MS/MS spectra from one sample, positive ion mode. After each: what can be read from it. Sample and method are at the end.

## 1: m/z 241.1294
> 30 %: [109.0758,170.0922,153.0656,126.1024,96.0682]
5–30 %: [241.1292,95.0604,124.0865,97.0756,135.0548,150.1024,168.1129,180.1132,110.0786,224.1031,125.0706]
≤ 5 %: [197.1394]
Level 2: Anserine | C10H16N4O3 | [M+H]+ | C(N)CC(O)=NC(Cc1cncn1C)C(=O)O. Belongs to Organic acids and derivatives / Peptidomimetics. Retention 0.2 min.
Peak assignments: 241.1292: C10H17N4O3+ precursor; 224.1031: C10H14N3O3+ (NH3 lost); 197.1394: C9H17N4O+ (CO2 lost); 180.1132: C9H14N3O+ (CH3NO2 lost); 170.0922: C7H12N3O2+ (C3H5NO lost); 168.1129: C8H14N3O+ (C2H3NO2 lost); 153.0656: C7H9N2O2+ (C3H8N2O lost); 150.1024: C8H12N3+ (C2H5NO3 lost); 135.0548: C7H7N2O+; 126.1024: C6H12N3+; 125.0706: C6H9N2O+; 124.0865: C6H10N3+; 109.0758: C6H9N2+; 97.0756: C5H9N2+; 95.0604: C5H7N2+

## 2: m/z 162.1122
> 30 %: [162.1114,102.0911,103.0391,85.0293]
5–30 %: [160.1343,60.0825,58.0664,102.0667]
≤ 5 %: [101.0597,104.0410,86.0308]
Ion formula C7H16NO3+; adduct and structure open. (p = 1.00). Retention 0.3 min.
Peak assignments: 162.1114: C7H16NO3+ precursor; 103.0391: C4H7O3+ (C3H9N lost); 102.0911: C5H12NO+ (C2H4O2 lost); 101.0597: C5H9O2+ (C2H7NO lost)

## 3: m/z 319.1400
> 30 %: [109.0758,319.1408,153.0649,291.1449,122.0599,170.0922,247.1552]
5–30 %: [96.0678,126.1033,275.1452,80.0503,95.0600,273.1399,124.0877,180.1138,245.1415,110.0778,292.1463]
Likely formula C15H18N4O4 ([M+H]+, ion C15H19N4O4+). Class: Carboxylic acids and derivatives. (p = 0.92). Retention 0.7 min.
Structure candidates for C15H18N4O4 [M+H]+, most likely first: Cn1cncc1CC(NC(=O)CCn1cccc1C=O)C(=O)O (in silico) 23%; something else 77%
Peak assignments: 319.1408: C15H19N4O4+ precursor; 291.1449: C14H19N4O3+ (CO lost); 247.1552: C13H19N4O+ (C2O3 lost); 170.0922: C7H12N3O2+; 153.0649: C7H9N2O2+; 122.0599: C7H8NO+; 109.0758: C6H9N2+; 95.0600: C5H7N2+; 80.0503: C5H6N+

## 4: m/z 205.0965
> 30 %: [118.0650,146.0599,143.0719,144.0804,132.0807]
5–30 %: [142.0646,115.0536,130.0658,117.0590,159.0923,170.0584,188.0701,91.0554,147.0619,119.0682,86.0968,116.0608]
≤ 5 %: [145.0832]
C11H12N2O2, seen as [M+H]+. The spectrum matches Tryptophan, NC(Cc1c[nH]c2ccccc12)C(=O)O (MSI level 2). Compound class: Organoheterocyclic compounds / Indoles and derivatives. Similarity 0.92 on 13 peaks. Retention 0.8 min.
Peak assignments: 188.0701: C11H10NO2+ (NH3 lost); 159.0923: C10H11N2+ tryptophan immonium; 146.0599: C9H8NO+ (C2H5NO lost); 144.0804: C10H10N+ (CH3NO2 lost); 143.0719: C10H9N+•; 142.0646: C10H8N+ (CH5NO2 lost); 132.0807: C9H10N+ (C2H3NO2 lost); 130.0658: C9H8N+ indolylmethyl (quinolinium); 118.0650: C8H8N+ (C3H5NO2 lost); 115.0536: C9H7+ (C2H6N2O2 lost)

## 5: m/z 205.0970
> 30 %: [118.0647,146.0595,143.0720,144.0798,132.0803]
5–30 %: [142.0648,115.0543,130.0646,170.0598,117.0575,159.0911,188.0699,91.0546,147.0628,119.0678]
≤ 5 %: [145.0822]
Neutral formula C11H12N2O2 ([M+H]+); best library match Tryptophan, SMILES NC(Cc1c[nH]c2ccccc12)C(=O)O. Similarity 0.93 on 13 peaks. Retention 0.9 min.
Peak assignments: 188.0699: C11H10NO2+ (NH3 lost); 170.0598: C11H8NO+ (H2O + NH3 lost); 159.0911: C10H11N2+ tryptophan immonium; 146.0595: C9H8NO+ (C2H5NO lost); 144.0798: C10H10N+ (CH3NO2 lost); 143.0720: C10H9N+•; 142.0648: C10H8N+ (CH5NO2 lost); 132.0803: C9H10N+ (C2H3NO2 lost); 130.0646: C9H8N+ indolylmethyl (quinolinium); 118.0647: C8H8N+ (C3H5NO2 lost); 117.0575: C8H7N+•; 115.0543: C9H7+ (C2H6N2O2 lost); 91.0546: C7H7+

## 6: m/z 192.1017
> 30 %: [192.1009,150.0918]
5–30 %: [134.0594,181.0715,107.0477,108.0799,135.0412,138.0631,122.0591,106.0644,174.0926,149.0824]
Ion formula C11H14NO2+; adduct and structure open. Class: Pyridines and derivatives. (p = 1.00). Retention 2.6 min.
Peak assignments: 192.1009: C11H14NO2+ precursor; 150.0918: C9H12NO+ (C2H2O lost); 149.0824: C9H11NO+•; 134.0594: C8H8NO+ (C3H6O lost); 122.0591: C7H8NO+ (C4H6O lost); 108.0799: C7H10N+ (C4H4O2 lost); 106.0644: C7H8N+ (C4H6O2 lost)

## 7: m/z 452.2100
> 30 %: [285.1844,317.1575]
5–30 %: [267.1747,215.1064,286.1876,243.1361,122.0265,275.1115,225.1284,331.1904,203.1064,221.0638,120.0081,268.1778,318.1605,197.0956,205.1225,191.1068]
Likely formula C23H33NO6S ([M+H]+, ion C23H34NO6S+). (p = 0.92). Retention 4.8 min.
Peak assignments: 331.1904: C20H27O4+; 317.1575: C19H25O2S+; 285.1844: C19H25O2+; 267.1747: C19H23O+; 243.1361: C16H19O2+; 221.0638: C12H13O2S+; 215.1064: C14H15O2+; 205.1225: C13H17O2+; 203.1064: C13H15O2+; 197.0956: C14H13O+; 191.1068: C12H15O2+; 122.0265: C3H8NO2S+

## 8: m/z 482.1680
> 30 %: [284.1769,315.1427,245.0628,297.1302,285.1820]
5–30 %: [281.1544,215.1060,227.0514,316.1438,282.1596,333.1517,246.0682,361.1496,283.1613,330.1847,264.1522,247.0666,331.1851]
Not annotated. Retention 5.0 min.

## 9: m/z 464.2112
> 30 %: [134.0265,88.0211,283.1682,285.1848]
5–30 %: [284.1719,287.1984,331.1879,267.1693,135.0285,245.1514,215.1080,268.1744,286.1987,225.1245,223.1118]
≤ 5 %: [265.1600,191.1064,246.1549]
Unassigned. Retention 5.1 min.

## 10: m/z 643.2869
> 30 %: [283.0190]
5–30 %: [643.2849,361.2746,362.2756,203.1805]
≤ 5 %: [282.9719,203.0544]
Lipid LPI 20:4 (C29H49O12P, [M+Na]+); chains and positions are not fixed. (p = 0.92). Retention 6.5 min.
Peak assignments: 643.2849: C29H49NaO12P+ precursor; 361.2746: C23H37O3+; 283.0190: C6H13NaO9P+; 203.0544: C8H11O6+

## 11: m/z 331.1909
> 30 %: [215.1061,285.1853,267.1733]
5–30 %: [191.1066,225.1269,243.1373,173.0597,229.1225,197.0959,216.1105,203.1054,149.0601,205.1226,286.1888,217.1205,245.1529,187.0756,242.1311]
C20H26O4, seen as [M+H]+. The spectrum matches carnosol, CC(C)c1cc2c(c(O)c1O)C13CCCC(C)(C)C1CC2OC3=O (MSI level 2). Class: Prenol lipids. Retention 6.6 min.
Peak assignments: 285.1853: C19H25O2+ (CH2O2 lost); 267.1733: C19H23O+ (CH2O2 + H2O lost); 245.1529: C16H21O2+ (C4H6O2 lost); 243.1373: C16H19O2+ (C4H8O2 lost); 229.1225: C15H17O2+; 225.1269: C16H17O+; 215.1061: C14H15O2+; 205.1226: C13H17O2+; 203.1054: C13H15O2+; 197.0959: C14H13O+; 191.1066: C12H15O2+; 187.0756: C12H11O2+; 173.0597: C11H9O2+; 149.0601: C9H9O2+

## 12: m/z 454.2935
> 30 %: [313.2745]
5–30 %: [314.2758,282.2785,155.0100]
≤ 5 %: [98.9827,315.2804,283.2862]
Lipid: LPE 16:0 (C21H44NO7P, [M+H]+). Retention 7.0 min.
Peak assignments: 313.2745: C19H37O3+; 282.2785: C18H36NO+; 155.0100: C3H8O5P+

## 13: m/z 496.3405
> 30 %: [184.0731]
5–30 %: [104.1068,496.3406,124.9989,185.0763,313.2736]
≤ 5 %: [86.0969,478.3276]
[M+H]+ of LPC 16:0, C24H50NO7P (rule-based lipid annotation). Retention 7.0 min.
Peak assignments: 496.3406: C24H51NO7P+ precursor; 478.3276: C24H49NO6P+ (H2O lost); 313.2736: C19H37O3+; 184.0731: C5H15NO4P+; 124.9989: C2H6O4P+; 104.1068: C5H14NO+; 86.0969: C5H12N+

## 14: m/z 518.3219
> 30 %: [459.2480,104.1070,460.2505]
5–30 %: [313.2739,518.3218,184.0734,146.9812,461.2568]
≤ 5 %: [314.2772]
Lipid LPC 16:0 (C24H50NO7P, [M+Na]+); chains and positions are not fixed. (p = 0.96). Retention 7.0 min.
Peak assignments: 518.3218: C24H50NNaO7P+ precursor; 459.2480: C21H41NaO7P+ (C3H9N lost); 313.2739: C19H37O3+; 146.9812: C2H5NaO4P+; 104.1070: C5H14NO+

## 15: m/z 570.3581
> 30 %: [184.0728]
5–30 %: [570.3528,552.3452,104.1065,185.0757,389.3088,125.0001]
LPC 22:5, C30H52NO7P, [M+H]+; lysophosphatidylcholine by its class-specific fragments. Retention 7.1 min.
Peak assignments: 570.3528: C30H53NO7P+ precursor; 552.3452: C30H51NO6P+ (H2O lost); 184.0728: C5H15NO4P+; 125.0001: C2H6O4P+; 104.1065: C5H14NO+

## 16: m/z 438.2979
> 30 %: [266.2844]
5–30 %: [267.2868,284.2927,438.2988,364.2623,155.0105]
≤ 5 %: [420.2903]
C21H44NO6P, [M+H]+: LPE O-16:1 or an isomer (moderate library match). The chain is known only by its carbons and double bonds. (ether lysophosphatidylethanolamine). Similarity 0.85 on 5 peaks. Retention 7.2 min.
Peak assignments: 438.2988: C21H45NO6P+ precursor; 364.2623: C18H39NO4P+ (C3H6O2 lost); 284.2927: C18H38NO+; 266.2844: C18H36N+; 155.0105: C3H8O5P+

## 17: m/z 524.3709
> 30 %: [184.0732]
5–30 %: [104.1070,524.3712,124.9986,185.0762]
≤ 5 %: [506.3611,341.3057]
[M+H]+ of LPC 18:0, C26H54NO7P (rule-based lipid annotation). Retention 7.7 min.
Peak assignments: 524.3712: C26H55NO7P+ precursor; 506.3611: C26H53NO6P+ (H2O lost); 341.3057: C21H41O3+; 184.0732: C5H15NO4P+; 124.9986: C2H6O4P+; 104.1070: C5H14NO+

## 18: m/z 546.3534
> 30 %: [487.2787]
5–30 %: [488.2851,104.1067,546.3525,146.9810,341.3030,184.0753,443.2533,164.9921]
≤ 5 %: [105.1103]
[M+Na]+ of LPC 18:0, C26H54NO7P; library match, given at the level the spectrum supports. Class: lysophosphatidylcholine. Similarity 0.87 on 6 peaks. Retention 7.7 min.
Peak assignments: 546.3525: C26H54NNaO7P+ precursor; 487.2787: C23H45NaO7P+ (C3H9N lost); 443.2533: C21H41NaO6P+; 341.3030: C21H41O3+; 184.0753: C12H10NO+; 146.9810: C2H5NaO4P+; 104.1067: C5H14NO+

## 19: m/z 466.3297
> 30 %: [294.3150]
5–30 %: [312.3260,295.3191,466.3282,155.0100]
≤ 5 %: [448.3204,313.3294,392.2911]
Likely formula C23H48NO6P ([M+H]+, ion C23H49NO6P+). Class: Glycerophospholipids. (p = 0.98). Retention 7.8 min.
Structure candidates for C23H48NO6P [M+H]+, most likely first: CCCCCCCCC=CCCCCCCCCNCCOP(=O)(O)OCC(O)CO (in silico) 9%; something else 91%
Peak assignments: 466.3282: C23H49NO6P+ precursor; 448.3204: C23H47NO5P+ (H2O lost); 392.2911: C20H43NO4P+ (C3H6O2 lost); 312.3260: C20H42NO+; 294.3150: C20H40N+; 155.0100: C3H8O5P+

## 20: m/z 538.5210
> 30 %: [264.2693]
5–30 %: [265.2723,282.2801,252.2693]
Fragments are those of a ceramide. Mass fits Cer 18:1;O2/16:0, C34H67NO3, as [M+H]+. Retention 11.4 min.
Peak assignments: 282.2801: C18H36NO+; 264.2693: C18H34N+; 252.2693: C17H34N+

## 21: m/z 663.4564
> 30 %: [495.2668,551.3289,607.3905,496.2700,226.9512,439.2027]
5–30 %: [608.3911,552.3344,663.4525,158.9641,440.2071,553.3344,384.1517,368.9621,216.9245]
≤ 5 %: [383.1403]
Putatively Tris(2,4-di-tert-butylphenyl)phosphate (C42H63O4P, [M+H]+): CC(C)(C)c1ccc(OP(=O)(Oc2ccc(C(C)(C)C)cc2C(C)(C)C)Oc2ccc(C(C)(C)C)cc2C(C)(C)C)c(C(C)(C)C)c1. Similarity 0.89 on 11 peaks. Retention 11.7 min.
Peak assignments: 663.4525: C42H64O4P+ precursor; 607.3905: C38H56O4P+ (C4H8 lost); 551.3289: C34H48O4P+; 495.2668: C30H40O4P+; 439.2027: C26H32O4P+; 383.1403: C22H24O4P+

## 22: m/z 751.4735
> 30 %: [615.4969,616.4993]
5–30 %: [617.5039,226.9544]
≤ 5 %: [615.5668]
Unknown. Retention 11.9 min.

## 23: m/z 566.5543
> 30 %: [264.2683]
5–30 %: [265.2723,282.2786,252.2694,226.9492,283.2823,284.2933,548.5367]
[M+H]+ of Cer 18:1;O2/18:0, C36H71NO3 (rule-based lipid annotation). Retention 12.1 min.
Peak assignments: 548.5367: C36H70NO2+ (H2O lost); 284.2933: C18H38NO+; 282.2786: C18H36NO+; 264.2683: C18H34N+; 252.2694: C17H34N+

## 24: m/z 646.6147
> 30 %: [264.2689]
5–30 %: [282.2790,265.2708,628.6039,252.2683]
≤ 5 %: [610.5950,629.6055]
Fragments are those of a ceramide. Mass fits Cer 18:1;O2/24:2, C42H79NO3, as [M+H]+. Retention 13.1 min.
Peak assignments: 628.6039: C42H78NO2+ (H2O lost); 282.2790: C18H36NO+; 264.2689: C18H34N+; 252.2683: C17H34N+

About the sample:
Source given for the study: food metagenome
Instrument: maXis
Preparation in this study: Ethanol-water (19:1) extraction using FoodOmics protocol; sulfadimethoxine internal standard; C18 reverse-phase UHPLC; Bruker maXis Impact HD, ESI positive, MS and MS/MS.
Method: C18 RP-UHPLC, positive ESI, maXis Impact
Strain: Kroger brand
Material: ground meat
Extract: ethanol-water (19:1)
Dataset: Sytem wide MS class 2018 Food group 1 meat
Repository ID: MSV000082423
